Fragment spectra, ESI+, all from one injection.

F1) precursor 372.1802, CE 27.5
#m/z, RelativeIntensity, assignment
222.113, 100, C12H16NO3+ (loss of C9H10O2)
372.181, 61, C21H26NO5+ (precursor)
207.089, 5, 
161.083, 4, 
189.078, 4, 
190.086, 2, 
Call: Likely formula C21H25NO5 ([M+H]+, ion C21H26NO5+).
Chance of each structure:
0.06 COc1cc2c(c(O)c1OC)CC[N+]1(C)Cc3c(ccc(O)c3OC)CC21 as [M]+
0.06 COc1ccc2c(c1O)C[N+]1(C)CCc3cc(OC)c(OC)c(O)c3C1C2 as [M]+
0.03 COc1ccc2c(c1O)CN1CCc3c(cc(OC)c(OC)c3OC)C1C2 as [M+H]+ (in silico)
0.85 other

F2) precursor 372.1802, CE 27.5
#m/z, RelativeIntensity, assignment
206.118, 100, C12H16NO2+ (loss of C9H10O3)
372.181, 58, C21H26NO5+ (precursor)
192.102, 11, C11H14NO2+ (loss of C10H12O3)
179.094, 9, 
191.094, 3, 
190.086, 2, 
Call: Composition C21H26NO5+; not identified further.

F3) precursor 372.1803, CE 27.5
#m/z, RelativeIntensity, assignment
192.102, 100, C11H14NO2+ (loss of C10H12O3)
372.181, 78, C21H26NO5+ (precursor)
206.118, 54, C12H16NO2+ (loss of C9H10O3)
179.094, 6, 
177.078, 3, 
Call: Composition C21H26NO5+; not identified further.

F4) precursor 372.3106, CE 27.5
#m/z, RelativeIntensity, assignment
372.311, 100, C21H42NO4+ (precursor)
95.086, 11, C7H11+
280.263, 11, C18H34NO+ (loss of C3H8O3)
69.071, 8, C5H9+
81.070, 8, C6H9+
97.102, 6, C7H13+
109.101, 5, C8H13+
83.086, 5, C6H11+
67.055, 5, C5H7+
298.274, 3, C18H36NO2+ (loss of C3H6O2)
57.071, 3, C4H9+
121.102, 3, C9H13+
98.061, 2, C5H8NO+
55.055, 2, C4H7+
354.300, 2, C21H40NO3+ (loss of H2O)
135.117, 2, C10H15+
123.117, 2, C9H15+
97.065, 1, C6H9O+
107.086, 1, C8H11+
238.728, 1, 
116.071, 1, C5H10NO2+
72.045, 1, C3H6NO+
90.075, 1, 
149.133, 1, C11H17+
Call: Composition C21H42NO4+; not identified further.

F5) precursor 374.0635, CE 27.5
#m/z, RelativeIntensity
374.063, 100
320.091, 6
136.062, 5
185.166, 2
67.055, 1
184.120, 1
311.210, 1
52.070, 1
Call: Not annotated.

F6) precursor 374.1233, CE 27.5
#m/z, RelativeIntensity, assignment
374.123, 100, C19H20NO7+ (precursor)
283.060, 28, C16H11O5+ (loss of C3H9NO2)
188.071, 19, C11H10NO2+ (loss of C8H10O5)
343.081, 17, C18H15O7+ (loss of CH5N)
149.060, 14, C9H9O2+
206.081, 12, C11H12NO3+ (loss of C8H8O4)
189.078, 10, C11H11NO2+•
58.066, 10, C3H8N+
297.075, 9, C17H13O5+ (loss of C2H7NO2)
177.055, 8, C10H9O3+ (loss of C9H11NO4)
299.092, 6, C17H15O5+ (loss of C2H5NO2)
281.067, 6, C13H13O7+ (loss of C6H7N)
163.039, 6, C9H7O3+
286.069, 6, 
253.070, 5, C12H13O6+ (loss of C7H7NO)
271.097, 5, C16H15O4+ (loss of C3H5NO3)
255.066, 4, C15H11O4+ (loss of C4H9NO3)
298.071, 3, C16H12NO5+ (loss of C3H8O2)
109.029, 3, C6H5O2+
167.034, 1, C8H7O4+
251.070, 1, C16H11O3+ (loss of C3H9NO4)
269.081, 1, C16H13O4+ (loss of C3H7NO3)
227.070, 1, C14H11O3+ (loss of C5H9NO4)
356.112, 1, C19H18NO6+ (loss of H2O)
223.075, 1, 
257.068, 1, 
289.071, 1, 
279.065, 1, 
Call: Ion formula probably C19H20NO7+.

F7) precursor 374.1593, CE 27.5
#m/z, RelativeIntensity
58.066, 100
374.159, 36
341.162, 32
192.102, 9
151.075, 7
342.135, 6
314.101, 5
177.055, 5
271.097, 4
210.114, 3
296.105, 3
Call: Unknown.

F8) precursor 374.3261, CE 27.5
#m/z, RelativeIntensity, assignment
129.091, 100, C7H13O2+
374.328, 26, C21H44NO4+ (precursor)
57.071, 7, C4H9+
85.066, 5, C5H9O+
Call: Composition C21H44NO4+; not identified further.

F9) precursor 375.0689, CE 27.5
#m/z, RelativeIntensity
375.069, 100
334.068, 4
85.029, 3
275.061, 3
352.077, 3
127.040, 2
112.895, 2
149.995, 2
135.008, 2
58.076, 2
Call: No confident match or formula.

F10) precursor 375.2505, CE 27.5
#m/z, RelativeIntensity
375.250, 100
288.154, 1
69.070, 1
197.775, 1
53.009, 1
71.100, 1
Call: No confident match or formula.

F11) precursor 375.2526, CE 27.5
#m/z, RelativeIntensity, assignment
99.045, 100, C5H7O2+
375.253, 56, C23H35O4+ (precursor)
259.206, 42, C18H27O+ (loss of C5H8O3)
93.070, 36, C7H9+
119.086, 26, C9H11+
277.216, 26, C18H29O2+ (loss of C5H6O2)
133.101, 25, C10H13+
147.117, 24, C11H15+
105.070, 22, C8H9+
107.086, 22, C8H11+
79.055, 20, C6H7+
81.071, 20, C6H9+
91.055, 20, C7H7+
135.117, 20, C10H15+
121.101, 19, C9H13+
81.034, 16, C5H5O+
67.055, 15, C5H7+
95.086, 14, C7H11+
161.132, 14, C12H17+
241.195, 12, C18H25+ (loss of C5H10O4)
53.040, 11, C4H5+
149.133, 11, C11H17+
159.117, 9, C12H15+
145.101, 8, C11H13+
131.086, 8, C10H11+
185.133, 7, C14H17+ (loss of C9H18O4)
171.117, 6, C13H15+
55.055, 6, C4H7+
Call: Composition C23H35O4+; not identified further.

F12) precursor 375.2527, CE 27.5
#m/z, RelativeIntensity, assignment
99.045, 100, C5H7O2+
375.253, 59, C23H35O4+ (precursor)
259.206, 45, C18H27O+ (loss of C5H8O3)
93.070, 37, C7H9+
147.117, 27, C11H15+
277.216, 26, C18H29O2+ (loss of C5H6O2)
133.101, 25, C10H13+
119.086, 25, C9H11+
105.070, 22, C8H9+
81.071, 21, C6H9+
107.086, 20, C8H11+
79.055, 19, C6H7+
135.117, 19, C10H15+
67.055, 18, C5H7+
121.101, 18, C9H13+
81.034, 17, C5H5O+
91.055, 14, C7H7+
161.133, 14, C12H17+
95.086, 14, C7H11+
149.133, 14, C11H17+
352.189, 12, 
53.040, 12, C4H5+
159.117, 10, C12H15+
145.101, 10, C11H13+
117.070, 9, C9H9+
241.195, 9, C18H25+ (loss of C5H10O4)
131.086, 9, C10H11+
109.102, 7, C8H13+
Call: Composition C23H35O4+; not identified further.

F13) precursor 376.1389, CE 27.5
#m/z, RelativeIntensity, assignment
255.065, 100, C15H11O4+ (loss of C4H11NO3)
376.139, 61, C19H22NO7+ (precursor)
315.086, 49, C17H15O6+ (loss of C2H7NO)
58.066, 26, C3H8N+
331.081, 12, C17H15O7+ (loss of C2H7N)
271.060, 11, C15H11O5+ (loss of C4H11NO2)
253.050, 10, 
300.063, 9, 
229.050, 8, C13H9O4+ (loss of C6H13NO3)
281.047, 4, 
209.060, 4, 
257.045, 2, 
Call: Ion formula probably C19H22NO7+.

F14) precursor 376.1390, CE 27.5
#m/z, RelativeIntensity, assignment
376.138, 100, C19H22NO7+ (precursor)
270.112, 80, C16H16NO3+ (loss of C3H6O4)
358.128, 69, C19H20NO6+ (loss of H2O)
341.102, 39, C19H17O6+ (loss of H2O + NH3)
323.092, 29, C19H15O5+ (loss of 2 H2O + NH3)
164.070, 27, C9H10NO2+
263.070, 22, C17H11O3+ (loss of C2H11NO4)
235.075, 20, C16H11O2+ (loss of C3H11NO5)
161.060, 20, C10H9O2+
167.070, 20, C9H11O3+
308.066, 19, 
281.081, 16, C17H13O4+ (loss of C2H9NO3)
255.089, 16, C15H13NO3+•
58.066, 15, C3H8N+
316.119, 14, C17H18NO5+ (loss of C2H4O2)
143.049, 14, C10H7O+
340.117, 14, C19H18NO5+ (loss of 2 H2O)
137.060, 14, C8H9O2+
313.106, 13, C18H17O5+ (loss of CH5NO2)
153.018, 11, C7H5O4+
344.112, 10, C18H18NO6+ (loss of CH4O)
262.063, 10, C17H10O3+•
331.081, 6, C17H15O7+ (loss of C2H7N)
130.086, 6, C6H12NO2+
300.090, 6, 
307.084, 5, 
316.082, 5, C16H14NO6+ (loss of C3H8O)
332.150, 5, C18H22NO5+ (loss of CO2)
Call: Composition C19H22NO7+; not identified further.

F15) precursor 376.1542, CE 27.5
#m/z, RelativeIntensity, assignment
376.154, 100, C23H22NO4+ (precursor)
360.123, 64, C22H18NO4+ (loss of CH4)
361.131, 32, C22H19NO4+•
332.128, 29, C21H18NO3+ (loss of C2H4O)
346.107, 16, C21H16NO4+ (loss of C2H6)
344.127, 5, C22H18NO3+ (loss of CH4O)
317.105, 4, 
86.061, 4, C4H8NO+
318.111, 4, C20H16NO3+ (loss of C3H6O)
316.098, 3, C20H14NO3+ (loss of C3H8O)
345.099, 2, 
331.122, 2, 
Call: Composition C23H22NO4+; not identified further.

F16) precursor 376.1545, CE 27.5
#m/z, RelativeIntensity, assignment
376.155, 100, C23H22NO4+ (precursor)
360.123, 62, C22H18NO4+ (loss of CH4)
361.131, 34, C22H19NO4+•
332.128, 28, C21H18NO3+ (loss of C2H4O)
346.107, 20, C21H16NO4+ (loss of C2H6)
344.129, 5, C22H18NO3+ (loss of CH4O)
317.104, 4, 
86.061, 2, 
345.099, 2, 
331.120, 2, 
316.097, 2, 
318.113, 2, 
361.089, 2, 
353.217, 2, 
Call: Composition C23H22NO4+; not identified further.

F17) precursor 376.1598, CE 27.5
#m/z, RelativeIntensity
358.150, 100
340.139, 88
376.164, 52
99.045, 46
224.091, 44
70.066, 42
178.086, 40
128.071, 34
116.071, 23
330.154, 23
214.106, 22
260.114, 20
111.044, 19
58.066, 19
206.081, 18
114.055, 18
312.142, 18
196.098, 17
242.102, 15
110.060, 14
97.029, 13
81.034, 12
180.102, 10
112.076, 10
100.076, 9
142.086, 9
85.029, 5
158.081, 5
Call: No annotation.

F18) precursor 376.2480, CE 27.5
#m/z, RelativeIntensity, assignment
376.248, 100, C22H34NO4+ (precursor)
272.201, 51, C18H26NO+ (loss of C4H8O3)
290.211, 21, C18H28NO2+ (loss of C4H6O2)
87.045, 14, C4H7O2+
244.206, 4, C17H26N+ (loss of C5H8O4)
320.092, 2, 
358.239, 1, 
Call: Ion formula probably C22H34NO4+.

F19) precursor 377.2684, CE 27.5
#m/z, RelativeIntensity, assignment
99.045, 100, C5H7O2+
81.071, 49, C6H9+
261.222, 41, C18H29O+ (loss of C5H8O3)
95.086, 32, C7H11+
279.230, 29, 
67.055, 26, C5H7+
93.070, 22, C7H9+
121.101, 21, C9H13+
107.086, 19, C8H11+
131.086, 19, C10H11+
81.034, 18, C5H5O+
219.174, 15, C15H23O+ (loss of C8H14O3)
79.055, 14, C6H7+
109.102, 13, C8H13+
243.211, 9, C18H27+ (loss of C5H10O4)
123.117, 8, C9H15+
149.132, 7, C11H17+
105.070, 7, C8H9+
147.117, 7, C11H15+
135.117, 6, C10H15+
377.268, 5, C23H37O4+ (precursor)
119.086, 5, C9H11+
163.149, 5, C12H19+
133.101, 5, C10H13+
83.087, 4, C6H11+
173.132, 4, 
55.055, 4, C4H7+
359.258, 4, C23H35O3+ (loss of H2O)
Call: Formula only (level 4): ion C23H37O4+; adduct uncertain.

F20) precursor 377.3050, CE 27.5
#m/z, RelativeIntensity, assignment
277.216, 100, C18H29O2+ (loss of C6H12O)
55.055, 88, C4H7+
83.086, 72, C6H11+
93.070, 71, C7H9+
107.086, 56, C8H11+
377.306, 52, C24H41O3+ (precursor)
135.117, 42, C10H15+
121.101, 41, C9H13+
95.086, 40, C7H11+
81.071, 39, C6H9+
259.207, 35, C18H27O+ (loss of C6H14O2)
67.055, 34, C5H7+
147.117, 33, C11H15+
79.055, 32, C6H7+
119.086, 28, C9H11+
133.101, 26, C10H13+
359.295, 26, C24H39O2+ (loss of H2O)
161.133, 25, C12H17+
105.070, 25, C8H9+
149.133, 24, C11H17+
91.055, 21, C7H7+
99.081, 21, C6H11O+
109.102, 20, C8H13+
145.101, 16, C11H13+
159.117, 14, C12H15+
163.149, 14, C12H19+
261.222, 13, C18H29O+ (loss of C6H12O2)
131.086, 8, C10H11+
Call: Composition C24H41O3+; not identified further.

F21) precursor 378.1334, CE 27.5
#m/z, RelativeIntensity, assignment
378.133, 100, C22H20NO5+ (precursor)
348.087, 37, C20H14NO5+ (loss of C2H6)
320.092, 22, C19H14NO4+ (loss of C3H6O)
363.110, 13, C21H17NO5+•
346.108, 9, C21H16NO4+ (loss of CH4O)
317.104, 7, C20H15NO3+•
335.116, 5, C20H17NO4+•
334.107, 5, C20H16NO4+ (loss of C2H4O)
362.102, 4, C21H16NO5+ (loss of CH4)
345.100, 4, C21H15NO4+•
344.092, 3, C21H14NO4+ (loss of CH6O)
316.097, 3, C20H14NO3+ (loss of C2H6O2)
321.100, 2, 
330.077, 2, C20H12NO4+ (loss of C2H8O)
292.098, 1, C18H14NO3+ (loss of C4H6O2)
350.104, 1, C20H16NO5+ (loss of C2H4)
306.078, 1, 
318.112, 1, 
303.065, 1, 
332.092, 1, 
275.069, 1, 
306.111, 1, 
Call: Composition C22H20NO5+; not identified further.

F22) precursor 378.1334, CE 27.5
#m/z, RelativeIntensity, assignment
378.134, 100, C22H20NO5+ (precursor)
348.087, 33, C20H14NO5+ (loss of C2H6)
320.092, 17, C19H14NO4+ (loss of C3H6O)
363.110, 14, C21H17NO5+•
346.109, 7, C21H16NO4+ (loss of CH4O)
317.103, 5, 
362.102, 5, C21H16NO5+ (loss of CH4)
335.114, 5, 
334.108, 4, C20H16NO4+ (loss of C2H4O)
345.099, 3, C21H15NO4+•
316.097, 3, C20H14NO3+ (loss of C2H6O2)
318.113, 2, C20H16NO3+ (loss of C2H4O2)
330.075, 1, 
306.077, 1, 
344.093, 1, 
275.071, 1, 
292.098, 1, 
321.101, 1, 
306.113, 1, 
323.078, 1, 
288.222, 1, 
318.079, 1, 
332.090, 1, 
Call: Composition C22H20NO5+; not identified further.

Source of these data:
Source given for the study: Coptis chinensis
Acquired on: Q Exactive
Dataset: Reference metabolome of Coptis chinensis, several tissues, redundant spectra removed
